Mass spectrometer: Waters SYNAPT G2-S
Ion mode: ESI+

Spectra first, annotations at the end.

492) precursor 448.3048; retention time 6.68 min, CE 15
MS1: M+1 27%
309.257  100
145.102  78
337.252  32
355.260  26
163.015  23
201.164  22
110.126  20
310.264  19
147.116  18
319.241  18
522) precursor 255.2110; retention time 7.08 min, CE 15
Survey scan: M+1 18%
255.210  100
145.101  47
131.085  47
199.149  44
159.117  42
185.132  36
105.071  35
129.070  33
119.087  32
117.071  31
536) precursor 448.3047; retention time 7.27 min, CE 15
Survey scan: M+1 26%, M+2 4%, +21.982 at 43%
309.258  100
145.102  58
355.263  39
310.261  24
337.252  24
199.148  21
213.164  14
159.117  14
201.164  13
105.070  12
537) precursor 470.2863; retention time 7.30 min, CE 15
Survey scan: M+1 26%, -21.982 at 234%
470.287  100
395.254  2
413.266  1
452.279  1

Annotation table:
492 (448.3048): The ion is C26H42NO5+. Class: Steroids and steroid derivatives.
Fragment ions: 145.102: C11H13+; 147.116: C11H15+; 201.164: C15H21+; 309.257: C23H33+; 319.241: C24H31+; 337.252: C24H33O+
522 (255.2110): The ion is C19H27+.
Fragment ions: 105.071: C8H9+; 117.071: C9H9+; 119.087: C9H11+; 129.070: C10H9+; 131.085: C10H11+; 145.101: C11H13+; 159.117: C12H15+ (loss of C7H12); 185.132: C14H17+ (loss of C5H10); 199.149: C15H19+ (loss of C4H8); 255.210: C19H27+ precursor
536 (448.3047): The ion is C26H42NO5+. Class: Steroids and steroid derivatives.
Fragment ions: 105.070: C8H9+; 145.102: C11H13+; 159.117: C12H15+; 199.148: C15H19+; 201.164: C15H21+; 213.164: C16H21+; 309.258: C23H33+; 337.252: C24H33O+; 355.263: C24H35O2+ (loss of C2H7NO3)
537 (470.2863): Likely formula C26H41NO5 ([M+Na]+, ion C26H41NNaO5+). Class: Steroids and steroid derivatives.
Chance of each structure for C26H41NO5 [M+Na]+: CC(CCC(=O)NCC(=O)O)C1CCC2C3CCC4CC(=O)CCC4(C)C3CC(O)C12C (in silico) (14%); none of these (86%)
Fragment ions: 395.254: C24H36NaO3+ (loss of C2H5NO2); 452.279: C26H39NNaO4+ (loss of H2O); 470.287: C26H41NNaO5+ precursor
